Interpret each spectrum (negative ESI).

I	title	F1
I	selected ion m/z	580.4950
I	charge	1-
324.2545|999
Composition C35H66NO5-; not identified further. Class: Carboxylic acids and derivatives. Confidence 0.99. Observed at 16.4 min. CE 21.5.
Possible structures for C35H67NO5 [M-H]- (probability): 2-(9-hexadecanoyloxyheptadecanoylamino)acetic acid, CCCCCCCCCCCCCCCC(=O)OC(CCCCCCCC)CCCCCCCC(=O)NCC(=O)O 11%; not listed 89%
Annotated peaks: 324.2545 C19H34NO3-

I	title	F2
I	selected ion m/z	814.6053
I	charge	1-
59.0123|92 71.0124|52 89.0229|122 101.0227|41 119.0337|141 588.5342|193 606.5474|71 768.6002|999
Composition C45H84NO11-; not identified further. Class: Sphingolipids. Confidence 1.00. Observed at 16.7 min. CE 21.5.
Annotated peaks: 606.5474 C38H72NO4-; 768.6002 C44H82NO9-

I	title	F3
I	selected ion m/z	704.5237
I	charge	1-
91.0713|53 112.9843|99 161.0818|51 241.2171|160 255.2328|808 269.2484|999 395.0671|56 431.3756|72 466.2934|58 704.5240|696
Composition C38H75NO8P-; not identified further. Confidence 1.00. Observed at 16.8 min. CE 21.5.
Annotated peaks: 161.0818 C7H13O4-; 241.2171 C15H29O2-; 255.2328 C16H31O2-; 269.2484 C17H33O2-; 466.2934 C22H45NO7P-; 704.5240 C38H75NO8P- (precursor)

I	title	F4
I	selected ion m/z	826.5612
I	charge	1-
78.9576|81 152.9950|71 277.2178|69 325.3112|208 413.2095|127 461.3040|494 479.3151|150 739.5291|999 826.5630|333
Level 3: PS 18:3_21:0 | C45H82NO10P | [M-H]-. Observed at 17.1 min. CE 21.5.
Annotated peaks: 152.9950 C3H6O5P-; 277.2178 C18H29O2-; 325.3112 C21H41O2-; 413.2095 C21H34O6P-; 461.3040 C24H46O6P-; 479.3151 C24H48O7P-; 739.5291 C42H76O8P-; 826.5630 C45H81NO10P- (precursor)

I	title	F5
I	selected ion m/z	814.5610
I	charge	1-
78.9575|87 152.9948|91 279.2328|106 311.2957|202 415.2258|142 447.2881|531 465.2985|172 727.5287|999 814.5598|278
Fragments are those of a phosphatidylserine. Mass fits PS 18:2_20:0, C44H82NO10P, as [M-H]-. Observed at 17.4 min. CE 21.5.
Annotated peaks: 279.2328 C18H31O2-; 311.2957 C20H39O2-; 415.2258 C21H36O6P-; 447.2881 C23H44O6P-; 465.2985 C23H46O7P-; 727.5287 C41H76O8P-; 814.5598 C44H81NO10P- (precursor)

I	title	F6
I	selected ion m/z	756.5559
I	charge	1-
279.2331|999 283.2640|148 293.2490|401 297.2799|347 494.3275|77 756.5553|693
phosphatidylethanolamine; PE 37:2; C42H80NO8P; [M-H]-. Observed at 17.6 min. CE 21.5.
Annotated peaks: 279.2331 C18H31O2-; 283.2640 C18H35O2-; 293.2490 C19H33O2-; 297.2799 C19H37O2-; 756.5553 C42H79NO8P- (precursor)

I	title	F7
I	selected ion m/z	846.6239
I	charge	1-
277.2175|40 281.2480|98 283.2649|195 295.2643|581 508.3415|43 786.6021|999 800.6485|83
PC 18:0_19:1, C45H88NO8P, [M+HCOO]-; phosphatidylcholine by its class-specific fragments. Observed at 18.7 min. CE 21.5.
Annotated peaks: 277.2175 C18H29O2-; 281.2480 C18H33O2-; 283.2649 C18H35O2-; 295.2643 C19H35O2-; 508.3415 C25H51NO7P-; 786.6021 C44H85NO8P-

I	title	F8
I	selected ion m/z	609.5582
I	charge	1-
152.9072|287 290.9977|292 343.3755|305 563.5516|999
Composition C37H73N2O4-; not identified further. Class: Fatty Acyls. Confidence 0.93. Observed at 18.8 min. CE 21.5.
Annotated peaks: 563.5516 C36H71N2O2-

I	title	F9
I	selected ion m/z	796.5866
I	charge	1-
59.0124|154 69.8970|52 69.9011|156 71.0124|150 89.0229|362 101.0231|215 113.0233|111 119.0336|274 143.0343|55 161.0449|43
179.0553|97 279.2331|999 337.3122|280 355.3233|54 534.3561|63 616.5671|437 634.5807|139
[M-H]- of PE 18:2_22:1, C45H84NO8P (rule-based lipid annotation). Observed at 19.1 min. CE 21.5.
Annotated peaks: 143.0343 C6H7O4-; 161.0449 C6H9O5-; 279.2331 C18H31O2-; 337.3122 C22H41O2-; 534.3561 C27H53NO7P-; 616.5671 C40H74NO3-

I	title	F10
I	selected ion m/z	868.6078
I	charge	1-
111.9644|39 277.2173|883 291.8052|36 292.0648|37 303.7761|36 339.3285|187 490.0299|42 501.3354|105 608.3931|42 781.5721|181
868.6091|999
Composition C48H87NO10P-; not identified further. Class: Glycerophospholipids. Confidence 0.99. Observed at 19.4 min. CE 21.5.
Annotated peaks: 277.2173 C18H29O2-; 501.3354 C27H50O6P-; 608.3931 C30H59NO9P-; 868.6091 C48H87NO10P- (precursor)

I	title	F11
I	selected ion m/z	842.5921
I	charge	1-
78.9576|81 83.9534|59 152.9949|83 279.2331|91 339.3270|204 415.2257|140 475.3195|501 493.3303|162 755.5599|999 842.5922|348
Fragments are those of a phosphatidylserine. Mass fits PS 18:2_22:0, C46H86NO10P, as [M-H]-. Chain lengths come from the fragments; sn-positions and double-bond positions are open. Observed at 19.7 min. CE 21.5.
Annotated peaks: 152.9949 C3H6O5P-; 279.2331 C18H31O2-; 339.3270 C22H43O2-; 415.2257 C21H36O6P-; 475.3195 C25H48O6P-; 493.3303 C25H50O7P-; 755.5599 C43H80O8P-; 842.5922 C46H85NO10P- (precursor)

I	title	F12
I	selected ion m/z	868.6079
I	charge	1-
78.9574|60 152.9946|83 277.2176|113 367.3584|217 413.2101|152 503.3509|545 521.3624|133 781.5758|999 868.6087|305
Fragments are those of a phosphatidylserine. Mass fits PS 18:3_24:0, C48H88NO10P, as [M-H]-. Observed at 20.7 min. CE 21.5.
Annotated peaks: 277.2176 C18H29O2-; 367.3584 C24H47O2-; 413.2101 C21H34O6P-; 503.3509 C27H52O6P-; 521.3624 C27H54O7P-; 781.5758 C45H82O8P-; 868.6087 C48H87NO10P- (precursor)

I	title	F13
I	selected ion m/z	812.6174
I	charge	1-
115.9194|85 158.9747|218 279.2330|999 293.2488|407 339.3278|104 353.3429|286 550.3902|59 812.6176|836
Likely formula C46H88NO8P ([M-H]-, ion C46H87NO8P-). Class: Glycerophospholipids. Confidence 0.97. Observed at 22.2 min. CE 21.5.
Annotated peaks: 279.2330 C18H31O2-; 293.2488 C19H33O2-; 339.3278 C22H43O2-; 353.3429 C23H45O2-; 812.6176 C46H87NO8P- (precursor)

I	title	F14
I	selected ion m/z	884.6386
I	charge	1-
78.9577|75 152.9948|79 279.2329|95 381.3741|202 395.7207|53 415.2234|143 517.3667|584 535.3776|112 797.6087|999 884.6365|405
Lipid: PS 18:2_25:0 (C49H92NO10P, [M-H]-). Observed at 23.1 min. CE 21.5.
Annotated peaks: 279.2329 C18H31O2-; 381.3741 C25H49O2-; 517.3667 C28H54O6P-; 535.3776 C28H56O7P-; 884.6365 C49H91NO10P- (precursor)

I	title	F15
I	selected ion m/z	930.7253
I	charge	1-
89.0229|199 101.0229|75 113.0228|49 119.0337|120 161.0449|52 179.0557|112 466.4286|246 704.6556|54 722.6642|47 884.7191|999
Composition C52H100NO12-; not identified further. Confidence 0.98. Observed at 23.4 min. CE 21.5.
Annotated peaks: 161.0449 C6H9O5-; 179.0557 C6H11O6-; 704.6556 C45H86NO4-; 884.7191 C51H98NO10-

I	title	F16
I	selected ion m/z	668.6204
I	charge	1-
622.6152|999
Composition C41H82NO5-; not identified further. Class: Sphingolipids. Confidence 0.99. Observed at 23.4 min. CE 21.5.
Annotated peaks: 622.6152 C40H80NO3-

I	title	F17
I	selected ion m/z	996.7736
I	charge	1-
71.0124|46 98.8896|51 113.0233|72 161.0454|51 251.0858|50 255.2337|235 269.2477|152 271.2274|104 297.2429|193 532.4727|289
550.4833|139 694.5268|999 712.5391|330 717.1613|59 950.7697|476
Composition C57H106NO12-; not identified further. Confidence 0.91. Observed at 23.6 min. CE 21.5.
Annotated peaks: 161.0454 C6H9O5-; 251.0858 C20H11-; 255.2337 C16H31O2-; 269.2477 C17H33O2-; 271.2274 C16H31O3-; 297.2429 C18H33O3-; 550.4833 C34H64NO4-; 694.5268 C40H72NO8-

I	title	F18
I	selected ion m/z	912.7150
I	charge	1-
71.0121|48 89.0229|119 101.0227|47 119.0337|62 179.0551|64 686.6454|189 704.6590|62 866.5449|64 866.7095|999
Composition C52H98NO11-; not identified further. Class: Sphingolipids. Confidence 0.98. Observed at 24.2 min. CE 21.5.
Annotated peaks: 179.0551 C6H11O6-; 686.6454 C45H84NO3-; 866.7095 C51H96NO9-

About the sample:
Source: Solanum lycopersicum
Instrument: Thermo Q Exactive Plus Orbitrap
Sample metadata: strain: Moneymaker; material: roots; extract: isopropanol/chloroform/methanol lipid extraction; treatment: hypoxia (48 h waterlogging); method: C30 reversed phase, negative mode; chromatography: Reversed phase; Thermo Accucore C30 (150 x 2.1mm,2.6um)
Study: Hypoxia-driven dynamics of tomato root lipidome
